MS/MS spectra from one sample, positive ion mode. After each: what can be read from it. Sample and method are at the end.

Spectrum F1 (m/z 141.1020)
strong (>30%): 72.0810 [C4H10N+ (loss of C3H3NO)] 123.9950 130.0717
Annotation: Ion formula C7H13N2O+; adduct and structure open. It comes off at 14.1 min. Energy setting: 50.

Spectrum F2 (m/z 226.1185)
strong (>30%): 70.0651 [C4H8N+] 115.0868 [C5H11N2O+] 206.1486 209.1275
Annotation: Ion formula C10H16N3O3+; adduct and structure open. Another ion of the same compound would help confirm this. It comes off at 19.0 min. Energy setting: 50.

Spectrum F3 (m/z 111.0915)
strong (>30%): 70.0651 [C4H8N+ (loss of C2H3N)] 111.0916 [C6H11N2+ (precursor)]
medium (5-30%): 78.9673 107.0047
Annotation: Ion formula C6H11N2+; adduct and structure open. It comes off at 11.5 min. Energy setting: 50.

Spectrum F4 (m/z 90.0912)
strong (>30%): 44.0494 [C2H6N+ (loss of C2H6O)]
medium (5-30%): 72.0809 [C4H10N+ (loss of H2O)] 90.0911 [C4H12NO+ (precursor)]
Annotation: Likely formula C4H11NO ([M+H]+, ion C4H12NO+). Likely class: Organonitrogen compounds. It comes off at 13.4 min. Energy setting: 50.
Chance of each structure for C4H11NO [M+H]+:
- Dimethylethanolamine, CN(C)CCO 38%
- 2-(ethylamino)ethanol, CCNCCO 12%
- 3-(methylamino)propan-1-ol, CNCCCO 4%
- other 46%

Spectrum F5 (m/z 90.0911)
strong (>30%): 44.0494 [C2H6N+ (loss of C2H6O)]
medium (5-30%): 72.0803 [C4H10N+ (loss of H2O)] 90.0917 [C4H12NO+ (precursor)]
Annotation: Likely formula C4H11NO ([M+H]+, ion C4H12NO+). Likely class: Organonitrogen compounds. It comes off at 13.0 min. Energy setting: 50.
Chance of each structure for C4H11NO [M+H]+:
- Dimethylethanolamine, CN(C)CCO 38%
- 2-(ethylamino)ethanol, CCNCCO 12%
- 3-(methylamino)propan-1-ol, CNCCCO 4%
- other 46%

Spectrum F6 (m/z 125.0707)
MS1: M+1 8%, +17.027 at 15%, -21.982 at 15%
strong (>30%): 56.0496 [C3H6N+ (loss of C3H3NO)] 60.0252 125.0707 [C6H9N2O+ (precursor)]
Annotation: Ion formula C6H9N2O+; adduct and structure open. Another ion of the same compound would help confirm this. It comes off at 11.5 min. Energy setting: 50.

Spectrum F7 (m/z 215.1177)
strong (>30%): 70.0650 [C4H8N+]
medium (5-30%): 98.9176 176.9344 187.1227 [C12H15N2+ (loss of CO)]
Annotation: Ion formula C13H15N2O+; adduct and structure open. It comes off at 16.0 min. Energy setting: 50.

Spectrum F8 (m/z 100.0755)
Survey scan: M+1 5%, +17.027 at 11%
strong (>30%): 100.0756 [C5H10NO+ (precursor)]
medium (5-30%): 56.0495 [C3H6N+ (loss of C2H4O)] 66.9291 67.9823
Annotation: Ion formula C5H10NO+; adduct and structure open. It comes off at 11.1 min. Energy setting: 50.

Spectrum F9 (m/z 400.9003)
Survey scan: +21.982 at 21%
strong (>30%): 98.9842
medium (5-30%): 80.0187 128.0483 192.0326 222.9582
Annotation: Not annotated. It comes off at 12.6 min. Energy setting: 50.

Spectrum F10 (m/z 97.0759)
strong (>30%): 97.0760 [C5H9N2+ (precursor)]
medium (5-30%): 58.0393 69.0448 [C3H5N2+ (loss of C2H4)]
Annotation: Ion formula C5H9N2+; adduct and structure open. Another ion of the same compound would help confirm this. It comes off at 14.4 min. Energy setting: 50.

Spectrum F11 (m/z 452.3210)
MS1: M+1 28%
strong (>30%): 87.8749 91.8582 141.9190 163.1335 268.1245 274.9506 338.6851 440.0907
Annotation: Unassigned. It comes off at 11.8 min. Energy setting: 50.

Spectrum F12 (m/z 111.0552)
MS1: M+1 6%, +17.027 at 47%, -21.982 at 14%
strong (>30%): 70.0650 83.0602 [C4H7N2+ (loss of CO)] 111.0555 [C5H7N2O+ (precursor)]
Annotation: Ion formula C5H7N2O+; adduct and structure open. It comes off at 15.1 min. Energy setting: 50.

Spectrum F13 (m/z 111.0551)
strong (>30%): 83.0606 [C4H7N2+ (loss of CO)] 111.0553 [C5H7N2O+ (precursor)]
medium (5-30%): 70.0650
Annotation: Ion formula C5H7N2O+; adduct and structure open. It comes off at 16.7 min. Energy setting: 50.

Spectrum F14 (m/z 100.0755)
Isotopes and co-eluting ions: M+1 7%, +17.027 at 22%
strong (>30%): 100.0756 [C5H10NO+ (precursor)]
medium (5-30%): 49.9852 55.0541 [C4H7+ (loss of CH3NO)] 56.0493 [C3H6N+ (loss of C2H4O)]
Annotation: Ion formula C5H10NO+; adduct and structure open. It comes off at 11.5 min. Energy setting: 50.

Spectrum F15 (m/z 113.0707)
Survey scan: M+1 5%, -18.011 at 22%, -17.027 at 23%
strong (>30%): 44.0494 [C2H6N+ (loss of C3H3NO)] 57.9826 85.0761 [C4H9N2+ (loss of CO)] 113.0710 [C5H9N2O+ (precursor)]
medium (5-30%): 47.9604
Annotation: Ion formula C5H9N2O+; adduct and structure open. It comes off at 14.3 min. Energy setting: 50.

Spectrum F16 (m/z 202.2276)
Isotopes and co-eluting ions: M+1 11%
strong (>30%): 58.0651 [C3H8N+] 86.0962 [C5H12N+]
medium (5-30%): 55.9029 177.9780 186.8965
Annotation: Ion formula C11H28N3+; adduct and structure open. It comes off at 11.3 min. Energy setting: 50.
Chance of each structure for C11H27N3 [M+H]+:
- 2,6,10-Trimethyl-2,6,10-triazaundecane, CN(C)CCCN(C)CCCN(C)C 34%
- N-ethyl-n-[3-(propylamino)propyl]propane-1,3-diamine, CCCNCCCNCCCNCC 4%
- other 62%

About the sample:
MS platform: Thermo Orbitrap Exploris 240
Run type: blank
Run details: material: Bacterial cells
Title: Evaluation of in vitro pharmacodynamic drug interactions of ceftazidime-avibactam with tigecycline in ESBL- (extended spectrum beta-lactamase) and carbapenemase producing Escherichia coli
